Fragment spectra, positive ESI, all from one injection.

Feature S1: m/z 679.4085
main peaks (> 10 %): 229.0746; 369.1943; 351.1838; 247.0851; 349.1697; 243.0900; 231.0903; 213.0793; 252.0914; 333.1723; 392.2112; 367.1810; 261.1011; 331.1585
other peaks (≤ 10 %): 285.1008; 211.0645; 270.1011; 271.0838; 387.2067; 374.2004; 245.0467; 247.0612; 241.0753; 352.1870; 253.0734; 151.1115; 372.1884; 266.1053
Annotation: Unknown. Elutes at 6.5 min.

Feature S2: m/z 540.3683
main peaks (> 10 %): 166.0863 [C9H12NO2+]; 120.0808 [C8H10N+]; 339.2679 [C24H35O+]; 321.2574 [C24H33+]; 215.1795 [C16H23+]
other peaks (≤ 10 %): 504.3472 [C33H46NO3+ (2 H2O lost)]; 229.1591 [C16H21O+]; 248.1285 [C14H18NO3+]; 135.1167 [C10H15+]; 211.1481 [C16H19+]; 225.1637 [C17H21+]; 201.1638 [C15H21+]; 229.1948 [C17H25+]; 243.1743 [C17H23O+]; 167.0898; 161.1327 [C12H17+]; 149.1322 [C11H17+]; 199.1482 [C15H19+]; 203.1429 [C14H19O+]; 107.0855 [C8H11+]; 159.1171 [C12H15+]; 239.1800 [C18H23+]; 297.2211 [C21H29O+]; 213.1641 [C16H21+]; 175.1482 [C13H19+]; 121.1012 [C9H13+]; 340.2718; 147.1169 [C11H15+]
Annotation: Phe-DCA, C33H49NO5, [M+H]+, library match (level 2). SMILES CC12CCC(O)CC1CCC1C2CC(O)C2(C)C(C(C)CCC(=O)NC(Cc3ccccc3)C(=O)O)CCC12 The isomer Phe-HDCA (CC(CCC(=O)NC(Cc1ccccc1)C(=O)O)C1CCC2C3CC(O)C4CC(O)CCC4(C)C3CCC12C) fits about as well. Elutes at 6.8 min.

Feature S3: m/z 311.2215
main peaks (> 10 %): 293.2108 [C18H29O3+ (H2O lost)]; 275.2011 [C18H27O2+ (2 H2O lost)]; 109.1012 [C8H13+]; 95.0856 [C7H11+]; 81.0699 [C6H9+]; 133.1012 [C10H13+]; 83.0855 [C6H11+]; 67.0544 [C5H7+]; 107.0855 [C8H11+]; 151.1119 [C10H15O+]; 55.0546 [C4H7+]; 149.0963 [C10H13O+]; 93.0698 [C7H9+]; 135.1167 [C10H15+]; 247.2059 [C17H27O+ (CH2O2 + H2O lost)]; 163.1121 [C11H15O+]; 121.1011 [C9H13+]; 95.0491 [C6H7O+]; 125.0961 [C8H13O+]; 105.0699 [C8H9+]; 145.1012 [C11H13+]; 119.0855 [C9H11+]; 97.1012 [C7H13+]; 223.1320 [C13H19O3+ (C5H12O lost)]; 147.1169 [C11H15+]; 123.0805 [C8H11O+]; 69.0699 [C5H9+]; 123.1169 [C9H15+]
Annotation: The ion is C18H31O4+. Confidence 1.00. Elutes at 6.8 min.

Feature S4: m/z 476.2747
main peaks (> 10 %): 433.2325 [C19H39NaO7P+ (C2H5N lost)]; 313.2734 [C19H37O3+]; 415.2222 [C19H37NaO6P+ (C2H7NO lost)]; 120.9662; 195.0029 [C3H9NaO6P+]
other peaks (≤ 10 %): 353.2661 [C19H38NaO4+]; 434.2343; 145.9980 [C2H6NNaO3P+]; 417.1053; 176.9924 [C3H7NaO5P+]; 314.2773; 164.0085 [C2H8NNaO4P+]; 476.2756 [precursor]; 416.2280
Annotation: C21H44NO7P, seen as [M+Na]+: LPE 16:0. The spectrum gives chain length, not branching or attachment site. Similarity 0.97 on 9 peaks. Elutes at 6.9 min.

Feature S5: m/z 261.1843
main peaks (> 10 %): 261.1846 [precursor]; 133.1012 [C10H13+]; 201.1637 [C15H21+ (C2H4O2 lost)]; 147.1168 [C11H15+]; 119.0855 [C9H11+]; 161.1324 [C12H17+]; 95.0855 [C7H11+]; 225.1636 [C17H21+ (2 H2O lost)]; 107.0855 [C8H11+]; 243.1743 [C17H23O+ (H2O lost)]; 105.0698 [C8H9+]; 81.0698 [C6H9+]; 121.1012 [C9H13+]; 101.0596 [C5H9O2+]; 159.1167 [C12H15+]; 93.0699 [C7H9+]; 145.1010 [C11H13+]
other peaks (≤ 10 %): 183.1168 [C14H15+ (C3H10O2 lost)]; 199.1483 [C15H19+ (C2H6O2 lost)]; 109.1011 [C8H13+]; 160.1247 [C12H16+•]; 55.0546 [C4H7+]; 187.1121 [C13H15O+ (C4H10O lost)]; 205.1222 [C13H17O2+ (C4H8 lost)]; 173.1322 [C13H17+ (C4H8O2 lost)]; 135.1167 [C10H15+]; 197.1324 [C15H17+ (C2H8O2 lost)]; 215.1794 [C16H23+ (CH2O2 lost)]
Annotation: The ion is C17H25O2+. Confidence 1.00. Elutes at 6.6 min.

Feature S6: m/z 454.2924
main peaks (> 10 %): 313.2733 [C19H37O3+]; 57.0702 [C4H9+]; 71.0856 [C5H11+]; 85.1012 [C6H13+]; 95.0855 [C7H11+]; 351.1844
other peaks (≤ 10 %): 83.0855 [C6H11+]; 81.0700 [C6H9+]; 257.2472 [C16H33O2+]; 109.1011 [C8H13+]; 314.2760; 57.0338 [C3H5O+]; 352.1863; 239.2374 [C16H31O+]; 123.1168 [C9H15+]; 97.1012; 69.0699; 282.2783; 369.1933; 333.1730; 449.2568; 357.2794; 67.0543; 111.1172; 374.2012; 137.1329; 115.0755; 413.2682
Annotation: Fragments are those of a lysophosphatidylethanolamine. Mass fits LPE 16:0, C21H44NO7P, as [M+H]+. Elutes at 6.8 min.

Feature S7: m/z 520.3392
main peaks (> 10 %): 184.0732 [C5H15NO4P+]; 104.1069 [C5H14NO+]; 86.0964 [C5H12N+]
other peaks (≤ 10 %): 60.0811; 124.9998; 502.3286; 185.0769; 337.2733; 258.1098; 105.1102
Annotation: Fragments are those of a lysophosphatidylcholine. Mass fits LPC 18:2, C26H50NO7P, as [M+H]+. Elutes at 6.7 min.

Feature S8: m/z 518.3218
main peaks (> 10 %): 104.1070 [C5H14NO+]; 459.2481 [C21H41NaO7P+ (C3H9N lost)]; 146.9818 [C2H5NaO4P+]; 86.0965 [C5H12N+]; 313.2735 [C19H37O3+]
other peaks (≤ 10 %): 460.2521; 415.2227 [C19H37NaO6P+]; 105.1100; 60.0811; 314.2773; 71.0731
Annotation: [M+Na]+ of LPC 16:0, C24H50NO7P; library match, given at the level the spectrum supports. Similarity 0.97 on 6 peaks. Elutes at 7.0 min.

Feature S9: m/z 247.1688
main peaks (> 10 %): 247.1691 [precursor]; 187.1480 [C14H19+ (C2H4O2 lost)]; 119.0855 [C9H11+]; 133.1012 [C10H13+]; 211.1480 [C16H19+ (2 H2O lost)]; 229.1585 [C16H21O+ (H2O lost)]; 147.1168 [C11H15+]; 185.1324 [C14H17+ (C2H6O2 lost)]; 105.0698 [C8H9+]; 81.0699 [C6H9+]; 101.0596 [C5H9O2+]; 145.1012 [C11H13+]; 95.0855 [C7H11+]; 107.0855 [C8H11+]
other peaks (≤ 10 %): 169.1010 [C13H13+ (C3H10O2 lost)]; 201.1635 [C15H21+ (CH2O2 lost)]; 159.1168 [C12H15+ (C4H8O2 lost)]; 187.1121 [C13H15O+ (C3H8O lost)]; 93.0699 [C7H9+]; 55.0546 [C4H7+]; 131.0854 [C10H11+]; 173.0961 [C12H13O+ (C4H10O lost)]; 191.1067 [C12H15O2+ (C4H8 lost)]; 83.0491 [C5H7O+]; 85.0648 [C5H9O+]; 121.1012 [C9H13+]; 91.0541 [C7H7+]; 183.1168 [C14H15+ (C2H8O2 lost)]
Annotation: The ion is C16H23O2+. Confidence 1.00. Elutes at 6.6 min.

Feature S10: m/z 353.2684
main peaks (> 10 %): 261.2210 [C18H29O+ (C3H8O3 lost)]; 95.0855 [C7H11+]; 81.0699 [C6H9+]; 149.1325 [C11H17+]; 135.1168 [C10H15+]; 67.0544 [C5H7+]; 121.1011 [C9H13+]; 243.2105 [C18H27+]; 93.0699 [C7H9+]; 107.0855 [C8H11+]; 109.1012 [C8H13+]; 163.1479 [C12H19+]; 173.1325 [C13H17+]; 131.0856 [C10H11+]; 123.1167 [C9H15+]; 187.1483 [C14H19+]; 159.1166 [C12H15+]; 147.1170 [C11H15+]; 79.0542 [C6H7+]; 161.1324 [C12H17+]; 145.1012 [C11H13+]; 133.1012 [C10H13+]; 71.0856 [C5H11+]; 119.0855 [C9H11+]; 137.1325 [C10H17+]; 177.1634 [C13H21+]; 83.0855 [C6H11+]; 233.2262 [C17H29+]
Annotation: Lipid MG 18:3 (C21H36O4, [M+H]+); chains and positions are not fixed. Confidence 0.93. Elutes at 6.5 min.

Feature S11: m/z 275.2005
main peaks (> 10 %): 275.2005 [precursor]; 219.1744 [C15H23O+ (C3H4O lost)]; 133.1012 [C10H13+]; 119.0856 [C9H11+]; 147.1168 [C11H15+]; 105.0700 [C8H9+]; 91.0543 [C7H7+]; 257.1898 [C18H25O+ (H2O lost)]; 145.1012 [C11H13+]; 81.0700 [C6H9+]; 159.1168 [C12H15+]; 131.0855 [C10H11+]; 95.0855 [C7H11+]; 93.0700 [C7H9+]; 57.0339 [C3H5O+]; 107.0856 [C8H11+]
other peaks (≤ 10 %): 125.0962 [C8H13O+]; 121.1013 [C9H13+]; 203.1432 [C14H19O+ (C4H8O lost)]; 67.0544 [C5H7+]; 161.1326 [C12H17+]; 79.0543 [C6H7+]; 69.0700 [C5H9+]; 55.0546 [C4H7+]; 109.0649 [C7H9O+]; 173.1328 [C13H17+]; 185.1325 [C14H17+ (C4H10O2 lost)]; 109.1013 [C8H13+]
Annotation: The ion is C18H27O2+. May be an in-source fragment. Confidence 1.00. Elutes at 6.9 min.

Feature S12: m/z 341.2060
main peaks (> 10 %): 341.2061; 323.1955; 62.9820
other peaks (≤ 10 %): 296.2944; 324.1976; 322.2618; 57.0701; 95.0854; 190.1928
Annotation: Unknown. Elutes at 7.0 min.

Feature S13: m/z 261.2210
main peaks (> 10 %): 261.2212 [precursor]; 93.0699 [C7H9+]; 121.1012 [C9H13+]; 107.0855 [C8H11+]; 135.1167 [C10H15+]; 149.1325 [C11H17+]; 95.0855 [C7H11+]; 81.0699 [C6H9+]; 243.2105 [C18H27+ (H2O lost)]; 79.0542 [C6H7+]; 220.1121; 67.0544 [C5H7+]; 163.1480 [C12H19+ (C6H10O lost)]; 147.1167 [C11H15+]; 173.1327 [C13H17+ (C5H12O lost)]; 133.1012 [C10H13+]; 161.1325 [C12H17+]; 119.0856 [C9H11+]; 145.1011 [C11H13+]; 131.0855 [C10H11+]; 109.1012 [C8H13+]; 105.0698 [C8H9+]; 159.1170 [C12H15+]; 91.0542 [C7H7+]; 175.0279; 69.0700 [C5H9+]
other peaks (≤ 10 %): 201.1636 [C15H21+ (C3H8O lost)]; 187.1481 [C14H19+ (C4H10O lost)]
Annotation: The ion is C18H29O+. Confidence 1.00. Elutes at 6.7 min.

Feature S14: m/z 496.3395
main peaks (> 10 %): 184.0733 [C5H15NO4P+]; 104.1069 [C5H14NO+]; 86.0965 [C5H12N+]
other peaks (≤ 10 %): 478.3290 [C24H49NO6P+ (H2O lost)]; 60.0811; 313.2738; 124.9998; 496.3401 [precursor]; 185.0766; 258.1095; 105.1103; 419.2532
Annotation: Fragments are those of a lysophosphatidylcholine. Mass fits LPC 16:0, C24H50NO7P, as [M+H]+. Branching and the place of the chain on the backbone are not determined. Elutes at 7.1 min.

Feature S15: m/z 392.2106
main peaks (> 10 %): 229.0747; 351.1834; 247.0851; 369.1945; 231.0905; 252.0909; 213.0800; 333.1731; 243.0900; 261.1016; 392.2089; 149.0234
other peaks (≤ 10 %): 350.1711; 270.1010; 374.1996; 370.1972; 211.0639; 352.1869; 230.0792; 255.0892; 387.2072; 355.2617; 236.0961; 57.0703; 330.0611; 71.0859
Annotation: No confident match or formula. Elutes at 6.5 min.

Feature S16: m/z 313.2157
main peaks (> 10 %): 119.0855 [C9H11+]; 313.2158 [precursor]; 171.1168 [C13H15+]; 159.1169 [C12H15+]; 185.1324 [C14H17+]; 157.1012 [C12H13+]; 133.1011 [C10H13+]; 199.1479 [C15H19+]
other peaks (≤ 10 %): 145.1011 [C11H13+]; 173.1326 [C13H17+]; 95.0855 [C7H11+]; 183.1170 [C14H15+]; 107.0856 [C8H11+]; 277.1945 [C21H25+ (2 H2O lost)]; 147.1169 [C11H15+]; 295.2050 [C21H27O+ (H2O lost)]; 93.0698 [C7H9+]; 187.1478 [C14H19+]; 197.1322 [C15H17+]; 109.1013 [C8H13+]; 81.0700 [C6H9+]; 131.0856 [C10H11+]; 149.0960; 85.0647; 137.0963; 213.1633; 127.0756; 143.0852
Annotation: Best ion formula, uncertain: C21H29O2+. Confidence 0.81. Elutes at 6.4 min.

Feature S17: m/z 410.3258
main peaks (> 10 %): 357.2784 [C24H37O2+ (2 H2O + NH3 lost)]; 215.1795 [C16H23+]; 339.2677 [C24H35O+ (H9NO3 lost)]
other peaks (≤ 10 %): 358.2815; 221.1537 [C14H21O2+]; 135.1168 [C10H15+]; 247.1688; 195.1377 [C12H19O2+]; 175.1476 [C13H19+]; 161.1323 [C12H17+]; 321.2589; 189.1642 [C14H21+]; 147.1168 [C11H15+]; 243.2112; 81.0699 [C6H9+]; 275.2007; 121.1010 [C9H13+]; 149.1323 [C11H17+]; 229.1944; 261.1848; 163.1474 [C12H19+]; 95.0853; 201.1634; 235.1690; 181.1221; 109.1012; 249.1847; 203.1795
Annotation: [M+NH4]+ of C24H40O4: ChenoDeoxyCholic acid, CC(CCC(=O)O)C1CCC2C3C(O)CC4CC(O)CCC4(C)C3CCC12C, or an isomer much like it. Confidence 0.92. Elutes at 6.7 min.
Structure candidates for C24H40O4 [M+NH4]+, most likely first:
  Deoxycholic acid, CC(CCC(=O)O)C1CCC2C3CCC4CC(O)CCC4(C)C3CC(O)C12C 30%
  ChenoDeoxyCholic acid, CC(CCC(=O)O)C1CCC2C3C(O)CC4CC(O)CCC4(C)C3CCC12C 11%
  Hyodeoxycholic acid, CC(CCC(=O)O)C1CCC2C3CC(O)C4CC(O)CCC4(C)C3CCC12C 9%
  11beta,12beta-Dihydroxy-5beta-cholan-24-oic Acid, CC(CCC(=O)O)C1CCC2C3CCC4CCCCC4(C)C3C(O)C(O)C12C 5%
  CC(CCC(=O)O)C1CCC2C3CCC4CC(O)CCC4(C)C3C(O)CC12C 5%
  something else 40%

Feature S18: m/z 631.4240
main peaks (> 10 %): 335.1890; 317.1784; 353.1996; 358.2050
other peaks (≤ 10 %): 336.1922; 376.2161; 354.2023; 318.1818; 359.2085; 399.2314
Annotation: Unknown. Elutes at 7.0 min.

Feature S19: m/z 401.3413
main peaks (> 10 %): 401.3408 [precursor]; 283.2626 [C18H35O2+]; 105.0699 [C8H9+]; 161.1326 [C12H17+]; 81.0700 [C6H9+]; 95.0856 [C7H11+]; 175.1482 [C13H19+]; 119.0856 [C9H11+]; 67.0545 [C5H7+]; 383.3300 [C27H43O+ (H2O lost)]; 69.0700 [C5H9+]; 331.2629 [C22H35O2+ (C5H10 lost)]; 147.1169 [C11H15+]; 133.1012 [C10H13+]; 131.0856 [C10H11+]; 189.1636 [C14H21+]
other peaks (≤ 10 %): 83.0855 [C6H11+]; 317.2484 [C21H33O2+ (C6H12 lost)]; 259.2414 [C19H31+]; 109.1014 [C8H13+]; 107.0856 [C8H11+]; 93.0699 [C7H9+]; 336.1921; 145.1009 [C11H13+]; 187.1474 [C14H19+]; 55.0546 [C4H7+]; 97.1011 [C7H13+]; 91.0542 [C7H7+]
Annotation: The ion is C27H45O2+. Confidence 0.98. Elutes at 7.1 min.

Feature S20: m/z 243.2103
main peaks (> 10 %): 243.2106 [precursor]; 147.1167 [C11H15+ (C7H12 lost)]; 187.1481 [C14H19+ (C4H8 lost)]; 135.1169 [C10H15+]; 81.0699 [C6H9+]; 95.0855 [C7H11+]; 149.1324 [C11H17+ (C7H10 lost)]
other peaks (≤ 10 %): 161.1326 [C12H17+ (C6H10 lost)]; 133.1011 [C10H13+]; 225.1636; 121.1012 [C9H13+]; 107.0855 [C8H11+]; 173.1323 [C13H17+ (C5H10 lost)]; 109.1012 [C8H13+]; 201.1635 [C15H21+ (C3H6 lost)]; 159.1168 [C12H15+ (C6H12 lost)]; 105.0698 [C8H9+]; 93.0700 [C7H9+]; 119.0856 [C9H11+]; 145.1010 [C11H13+ (C7H14 lost)]; 215.1798 [C16H23+ (C2H4 lost)]; 183.1170; 210.1399; 131.0856 [C10H11+]; 163.1479 [C12H19+ (C6H8 lost)]; 123.1167 [C9H15+]; 91.0543 [C7H7+]; 67.0543 [C5H7+]
Annotation: The ion is C18H27+. Confidence 1.00. Elutes at 6.6 min.

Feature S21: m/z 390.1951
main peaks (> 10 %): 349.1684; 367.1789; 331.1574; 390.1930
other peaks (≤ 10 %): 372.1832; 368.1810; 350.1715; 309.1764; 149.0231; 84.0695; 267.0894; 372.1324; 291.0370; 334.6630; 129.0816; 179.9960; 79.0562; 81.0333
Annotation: Unknown. Elutes at 6.6 min.

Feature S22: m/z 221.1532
main peaks (> 10 %): 161.1324 [C12H17+ (C2H4O2 lost)]; 221.1534 [precursor]; 203.1429 [C14H19O+ (H2O lost)]; 107.0855 [C8H11+]; 159.1168 [C12H15+ (C2H6O2 lost)]; 175.1481 [C13H19+ (CH2O2 lost)]; 185.1323 [C14H17+ (2 H2O lost)]; 119.0855 [C9H11+]; 93.0699 [C7H9+]; 81.0699 [C6H9+]; 165.0911 [C10H13O2+ (C4H8 lost)]; 105.0698 [C8H9+]
other peaks (≤ 10 %): 133.1011 [C10H13+ (C4H8O2 lost)]; 161.0963 [C11H13O+ (C3H8O lost)]; 95.0854 [C7H11+]; 121.1010 [C9H13+]; 147.0804 [C10H11O+ (C4H10O lost)]; 127.0754 [C7H11O2+ (C7H10 lost)]; 143.0856 [C11H11+ (C3H10O2 lost)]; 175.1121 [C12H15O+ (C2H6O lost)]; 69.0700 [C5H9+]; 145.1010; 162.1357; 147.1168; 85.0647; 109.0647; 79.0543; 153.0909
Annotation: The ion is C14H21O2+. Confidence 1.00. Elutes at 6.6 min.

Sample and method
Study organism: Mammalia
MS platform: Q Exactive
Material: in vitro digested food
Method: LC-MS/MS, Q Exactive, DDA
Extract: 50% methanol
Dataset: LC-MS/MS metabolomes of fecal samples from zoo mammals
